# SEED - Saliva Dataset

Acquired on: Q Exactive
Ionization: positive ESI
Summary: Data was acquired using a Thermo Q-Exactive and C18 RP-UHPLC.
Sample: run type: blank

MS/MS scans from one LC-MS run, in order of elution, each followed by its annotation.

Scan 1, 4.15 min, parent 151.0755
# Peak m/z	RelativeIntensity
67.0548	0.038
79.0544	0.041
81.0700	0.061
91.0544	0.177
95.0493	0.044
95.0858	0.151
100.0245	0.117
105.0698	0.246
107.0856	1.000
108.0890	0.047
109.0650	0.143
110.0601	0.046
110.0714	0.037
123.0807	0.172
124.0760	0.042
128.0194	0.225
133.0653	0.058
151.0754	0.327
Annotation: Ion formula C9H11O2+; adduct and structure open. Likely class: Benzene and substituted derivatives.

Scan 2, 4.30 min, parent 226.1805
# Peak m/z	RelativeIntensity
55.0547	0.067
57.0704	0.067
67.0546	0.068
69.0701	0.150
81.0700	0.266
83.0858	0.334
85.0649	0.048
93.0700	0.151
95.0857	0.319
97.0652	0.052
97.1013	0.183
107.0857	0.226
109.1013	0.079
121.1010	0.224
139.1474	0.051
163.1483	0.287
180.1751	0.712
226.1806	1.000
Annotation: Main product ions: 180.1751 C12H22N+, 83.0858 C6H11+. Ion formula C13H24NO2+; adduct and structure open.

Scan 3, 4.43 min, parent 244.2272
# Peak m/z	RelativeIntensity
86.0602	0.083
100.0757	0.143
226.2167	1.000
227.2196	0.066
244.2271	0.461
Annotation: Likely formula C14H29NO2 ([M+H]+, ion C14H30NO2+).

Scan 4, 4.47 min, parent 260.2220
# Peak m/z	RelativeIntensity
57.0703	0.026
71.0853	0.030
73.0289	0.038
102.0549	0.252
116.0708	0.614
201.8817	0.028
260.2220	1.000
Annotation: Assigned ions: 116.0708 C5H10NO2+, 102.0549 C4H8NO2+, 73.0289 C3H5O2+, 71.0853 C5H11+. Likely formula C14H29NO3 ([M+H]+, ion C14H30NO3+).

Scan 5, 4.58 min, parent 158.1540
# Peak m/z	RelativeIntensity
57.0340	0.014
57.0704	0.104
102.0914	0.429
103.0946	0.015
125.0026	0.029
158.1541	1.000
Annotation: Main product ions: 102.0914 C5H12NO+, 57.0704 C4H9+. Likely formula C9H19NO ([M+H]+, ion C9H20NO+).

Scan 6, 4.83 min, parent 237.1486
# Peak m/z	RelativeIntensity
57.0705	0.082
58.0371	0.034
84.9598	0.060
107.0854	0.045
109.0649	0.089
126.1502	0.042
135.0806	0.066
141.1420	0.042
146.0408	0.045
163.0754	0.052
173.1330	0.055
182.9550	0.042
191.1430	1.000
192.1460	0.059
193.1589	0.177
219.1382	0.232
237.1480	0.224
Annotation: Peaks explained: 219.1382 C14H19O2+, 193.1589 C13H21O+, 191.1430 C13H19O+, 109.0649 C7H9O+. Likely formula C14H20O3 ([M+H]+, ion C14H21O3+).

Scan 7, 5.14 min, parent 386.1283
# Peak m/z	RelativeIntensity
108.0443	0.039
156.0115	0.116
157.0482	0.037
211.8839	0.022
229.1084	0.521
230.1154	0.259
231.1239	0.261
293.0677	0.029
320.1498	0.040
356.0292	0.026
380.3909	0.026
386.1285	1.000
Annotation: Assigned ions: 320.1498 C18H18N5O+, 231.1239 C12H15N4O+, 229.1084 C12H13N4O+, 156.0115 C6H6NO2S+. Likely formula C18H19N5O3S ([M+H]+, ion C18H20N5O3S+). Likely class: Benzene and substituted derivatives.
Candidates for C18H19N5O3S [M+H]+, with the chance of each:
  Nc1ccc(S(=O)(=O)Nc2nc3ccccc3nc2N2CCOCC2)cc1: 0.11
  none of these: 0.89

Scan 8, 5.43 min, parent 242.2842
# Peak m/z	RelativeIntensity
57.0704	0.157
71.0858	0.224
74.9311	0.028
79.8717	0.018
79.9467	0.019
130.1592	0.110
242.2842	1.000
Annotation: Fragments: 130.1592 C8H20N+, 71.0858 C5H11+, 57.0704 C4H9+. Ion formula C16H36N+; adduct and structure open. Likely class: Organonitrogen compounds.

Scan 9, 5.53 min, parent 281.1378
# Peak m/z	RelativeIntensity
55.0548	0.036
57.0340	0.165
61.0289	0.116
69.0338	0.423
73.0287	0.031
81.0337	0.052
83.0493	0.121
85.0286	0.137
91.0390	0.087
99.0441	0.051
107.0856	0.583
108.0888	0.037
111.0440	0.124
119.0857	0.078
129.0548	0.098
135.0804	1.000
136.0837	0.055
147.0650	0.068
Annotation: Assigned ions: 135.0804 C9H11O+, 107.0856 C8H11+, 69.0338 C4H5O+. Ion formula C15H21O5+; adduct and structure open.
Candidates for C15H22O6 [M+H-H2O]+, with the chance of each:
  Cc1ccc(C2OC(CO)C(O)C(C(O)CO)O2)cc1C: 0.27
  Cc1ccc(C2OCC(O)C(C(O)C(O)CO)O2)cc1C: 0.09
  Cc1ccc(C2OCC(O)C(C(O)C(O)CO)O2)c(C)c1: 0.07
  none of these: 0.57

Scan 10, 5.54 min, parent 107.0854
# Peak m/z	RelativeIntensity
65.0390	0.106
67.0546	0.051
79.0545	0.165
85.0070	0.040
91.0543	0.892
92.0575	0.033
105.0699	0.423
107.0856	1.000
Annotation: Fragment formulas: 91.0543 C7H7+, 79.0545 C6H7+. Ion formula C8H11+; adduct and structure open.

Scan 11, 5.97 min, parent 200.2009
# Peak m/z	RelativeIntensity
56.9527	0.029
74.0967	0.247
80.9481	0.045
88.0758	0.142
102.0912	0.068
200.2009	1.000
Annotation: Main product ions: 88.0758 C4H10NO+, 74.0967 C4H12N+. Likely formula C12H25NO ([M+H]+, ion C12H26NO+).
Candidates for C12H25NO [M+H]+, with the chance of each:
  Dodecanamide, CCCCCCCCCCCC(N)=O: 0.37
  N,N-diethyloctanamide, CCCCCCCC(=O)N(CC)CC: 0.08
  none of these: 0.55

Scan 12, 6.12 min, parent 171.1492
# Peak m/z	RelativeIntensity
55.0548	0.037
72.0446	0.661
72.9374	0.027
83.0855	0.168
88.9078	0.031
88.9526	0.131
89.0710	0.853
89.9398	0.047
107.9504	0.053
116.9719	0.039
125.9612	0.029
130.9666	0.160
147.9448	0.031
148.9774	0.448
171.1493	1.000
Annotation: Main product ions: 89.0710 C3H9N2O+, 72.0446 C3H6NO+. Likely formula C9H18N2O ([M+H]+, ion C9H19N2O+).
Candidates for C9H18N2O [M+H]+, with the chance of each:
  3-Cyclohexyl-1,1-dimethylurea, CN(C)C(=O)NC1CCCCC1: 0.46
  none of these: 0.54

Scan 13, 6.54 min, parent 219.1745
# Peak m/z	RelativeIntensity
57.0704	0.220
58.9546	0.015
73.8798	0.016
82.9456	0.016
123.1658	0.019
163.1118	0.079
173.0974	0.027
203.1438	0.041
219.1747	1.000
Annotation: Main product ions: 203.1438 C14H19O+, 163.1118 C11H15O+, 57.0704 C4H9+. Likely formula C15H22O ([M+H]+, ion C15H23O+).
Candidates, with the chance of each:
  3,5-Di-tert-butylbenzaldehyde, CC(C)(C)c1cc(C=O)cc(C(C)(C)C)c1 as [M+H]+: 0.37
  3,5-Di-tert-butyl-4-hydroxybenzyl alcohol, CC(C)(C)c1cc(CO)cc(C(C)(C)C)c1O as [M+H-H2O]+: 0.05
  none of these: 0.58

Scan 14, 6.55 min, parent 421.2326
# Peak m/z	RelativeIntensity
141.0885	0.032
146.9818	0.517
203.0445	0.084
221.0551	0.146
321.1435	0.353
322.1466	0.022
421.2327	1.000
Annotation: Fragments: 321.1435 C12H27NaO6P+, 221.0551 C6H15NaO5P+, 203.0445 C6H13NaO4P+, 146.9818 C2H5NaO4P+, 141.0885 C6H14NaO2+. Likely formula C18H39O7P ([M+Na]+, ion C18H39NaO7P+). Likely class: Organic phosphoric acids and derivatives.
Candidates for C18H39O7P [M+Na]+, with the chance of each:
  Tri(butoxyethyl)phosphate, CCCCOCCOP(=O)(OCCOCCCC)OCCOCCCC: 0.17
  none of these: 0.83

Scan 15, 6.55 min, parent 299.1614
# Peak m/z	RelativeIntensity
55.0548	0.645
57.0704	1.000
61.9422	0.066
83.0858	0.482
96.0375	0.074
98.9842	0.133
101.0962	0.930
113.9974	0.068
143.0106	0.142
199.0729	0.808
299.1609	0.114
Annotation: Peaks explained: 199.0729 C6H16O5P+, 101.0962 C6H13O+, 57.0704 C4H9+. [M+H]+ of Bis(2-butoxyethyl) hydrogen phosphate (C12H27O6P); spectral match. CCCCOCCOP(=O)(O)OCCOCCCC

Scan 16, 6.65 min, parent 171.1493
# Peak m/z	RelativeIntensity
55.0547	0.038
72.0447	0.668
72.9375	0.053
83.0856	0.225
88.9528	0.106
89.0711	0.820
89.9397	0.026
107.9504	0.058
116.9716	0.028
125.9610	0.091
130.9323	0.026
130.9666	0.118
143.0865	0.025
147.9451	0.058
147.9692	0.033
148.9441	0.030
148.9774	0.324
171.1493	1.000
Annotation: Fragment formulas: 89.0711 C3H9N2O+, 72.0447 C3H6NO+. Likely formula C9H18N2O ([M+H]+, ion C9H19N2O+).
Candidates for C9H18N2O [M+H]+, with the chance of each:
  3-Cyclohexyl-1,1-dimethylurea, CN(C)C(=O)NC1CCCCC1: 0.46
  none of these: 0.54

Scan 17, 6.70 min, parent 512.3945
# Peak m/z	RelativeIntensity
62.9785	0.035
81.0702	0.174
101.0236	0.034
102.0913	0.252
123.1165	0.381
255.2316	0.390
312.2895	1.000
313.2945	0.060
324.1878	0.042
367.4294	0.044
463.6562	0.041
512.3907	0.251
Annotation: Fragment formulas: 312.2895 C19H38NO2+, 255.2316 C16H31O2+, 123.1165 C9H15+, 102.0913 C5H12NO+, 81.0702 C6H9+. Tentative composition C29H54NO6+.

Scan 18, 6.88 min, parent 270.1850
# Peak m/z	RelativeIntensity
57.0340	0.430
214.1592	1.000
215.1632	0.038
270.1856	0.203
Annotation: Likely formula C18H23NO ([M+H]+, ion C18H24NO+).

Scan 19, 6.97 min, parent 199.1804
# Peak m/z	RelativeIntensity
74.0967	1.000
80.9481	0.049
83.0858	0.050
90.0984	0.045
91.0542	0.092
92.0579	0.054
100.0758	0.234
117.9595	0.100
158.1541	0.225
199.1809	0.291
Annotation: Assigned ions: 158.1541 C9H20NO+, 100.0758 C5H10NO+, 91.0542 C7H7+, 74.0967 C4H12N+. Likely formula C11H22N2O ([M+H]+, ion C11H23N2O+). Likely class: Organic carbonic acids and derivatives.
Candidates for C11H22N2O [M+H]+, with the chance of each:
  3-cyclohexyl-1,1-diethylurea, CCN(CC)C(=O)NC1CCCCC1: 0.38
  none of these: 0.62

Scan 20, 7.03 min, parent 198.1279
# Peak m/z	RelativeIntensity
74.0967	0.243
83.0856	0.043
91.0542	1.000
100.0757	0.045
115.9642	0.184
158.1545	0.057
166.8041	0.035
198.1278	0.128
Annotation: Assigned ions: 91.0542 C7H7+, 83.0856 C6H11+. Ion formula C14H16N+; adduct and structure open. Likely class: Benzene and substituted derivatives.

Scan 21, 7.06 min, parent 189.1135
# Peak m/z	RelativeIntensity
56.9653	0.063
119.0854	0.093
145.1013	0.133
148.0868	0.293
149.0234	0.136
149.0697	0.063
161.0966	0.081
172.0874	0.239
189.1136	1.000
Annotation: Peaks explained: 172.0874 C10H10N3+, 148.0868 C8H10N3+. Ion formula C10H13N4+; adduct and structure open.

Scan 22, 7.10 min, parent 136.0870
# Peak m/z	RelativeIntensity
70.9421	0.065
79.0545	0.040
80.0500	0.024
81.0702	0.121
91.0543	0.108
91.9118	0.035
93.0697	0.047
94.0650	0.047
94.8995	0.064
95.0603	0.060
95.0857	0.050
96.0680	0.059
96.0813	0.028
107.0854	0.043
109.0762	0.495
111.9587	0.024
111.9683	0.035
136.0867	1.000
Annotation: Peaks explained: 109.0762 C6H9N2+, 95.0603 C5H7N2+, 94.0650 C6H8N+, 81.0702 C6H9+. Ion formula C7H10N3+; adduct and structure open.

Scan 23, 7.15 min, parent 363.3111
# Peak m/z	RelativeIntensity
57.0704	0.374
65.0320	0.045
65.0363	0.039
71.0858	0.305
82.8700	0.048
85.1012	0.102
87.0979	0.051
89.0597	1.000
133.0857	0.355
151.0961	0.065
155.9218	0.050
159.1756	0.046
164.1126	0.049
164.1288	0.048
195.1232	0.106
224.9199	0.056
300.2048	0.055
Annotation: Fragments: 195.1232 C8H19O5+, 151.0961 C6H15O4+, 85.1012 C6H13+, 71.0858 C5H11+, 57.0704 C4H9+. C20H42O5, [M+H]+: 3,6,9,12-Tetraoxatetracosan-1-ol or an isomer (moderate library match). CCCCCCCCCCCCOCCOCCOCCOCCO The spectrum does not place double bonds or branches.

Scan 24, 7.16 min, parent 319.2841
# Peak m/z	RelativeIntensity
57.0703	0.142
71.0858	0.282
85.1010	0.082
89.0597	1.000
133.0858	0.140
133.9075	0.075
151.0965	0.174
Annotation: Peaks explained: 151.0965 C6H15O4+, 71.0858 C5H11+, 57.0703 C4H9+. C18H38O4, seen as [M+H]+. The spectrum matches Triethylene Glycol Monododecyl Ether, CCCCCCCCCCCCOCCOCCOCCO (MSI level 2). The spectrum does not place double bonds or branches.

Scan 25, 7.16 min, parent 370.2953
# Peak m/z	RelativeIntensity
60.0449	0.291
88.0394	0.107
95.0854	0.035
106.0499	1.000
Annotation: Peaks explained: 106.0499 C3H8NO3+, 60.0449 C2H6NO+. Ion formula C21H40NO4+; adduct and structure open. Likely class: Carboxylic acids and derivatives.

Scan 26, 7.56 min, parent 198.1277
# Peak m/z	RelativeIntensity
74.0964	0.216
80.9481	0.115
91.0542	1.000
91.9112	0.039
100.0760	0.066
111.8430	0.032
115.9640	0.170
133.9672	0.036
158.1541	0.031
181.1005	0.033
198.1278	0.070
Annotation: Ion formula C14H16N+; adduct and structure open. Likely class: Benzene and substituted derivatives.

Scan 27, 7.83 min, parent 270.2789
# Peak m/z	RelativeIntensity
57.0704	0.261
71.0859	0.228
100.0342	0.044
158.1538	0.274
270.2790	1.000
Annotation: Assigned ions: 158.1538 C9H20NO+, 57.0704 C4H9+. Likely formula C17H35NO ([M+H]+, ion C17H36NO+).
Candidates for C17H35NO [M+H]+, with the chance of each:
  N,N-bis(2-ethylhexyl)formamide, CCCCC(CC)CN(C=O)CC(CC)CCCC: 0.28
  N,N-dioctylformamide, CCCCCCCCN(C=O)CCCCCCCC: 0.06
  N-octylnonanamide, CCCCCCCCNC(=O)CCCCCCCC: 0.04
  none of these: 0.62

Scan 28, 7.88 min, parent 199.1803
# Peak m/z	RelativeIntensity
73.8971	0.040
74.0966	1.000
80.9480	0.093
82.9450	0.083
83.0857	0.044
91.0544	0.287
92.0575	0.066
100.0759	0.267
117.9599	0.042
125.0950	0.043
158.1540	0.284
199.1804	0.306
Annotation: Assigned ions: 158.1540 C9H20NO+, 100.0759 C5H10NO+, 91.0544 C7H7+, 74.0966 C4H12N+. Likely formula C11H22N2O ([M+H]+, ion C11H23N2O+). Likely class: Organic carbonic acids and derivatives.
Candidates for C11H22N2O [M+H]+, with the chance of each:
  3-cyclohexyl-1,1-diethylurea, CCN(CC)C(=O)NC1CCCCC1: 0.38
  none of these: 0.62

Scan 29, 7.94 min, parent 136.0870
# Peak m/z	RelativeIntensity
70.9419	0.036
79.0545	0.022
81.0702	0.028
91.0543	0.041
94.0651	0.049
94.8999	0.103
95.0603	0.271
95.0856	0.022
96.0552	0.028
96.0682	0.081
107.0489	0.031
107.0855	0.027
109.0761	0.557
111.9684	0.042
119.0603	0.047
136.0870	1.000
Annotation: Assigned ions: 109.0761 C6H9N2+, 95.0603 C5H7N2+. Ion formula C7H10N3+; adduct and structure open.
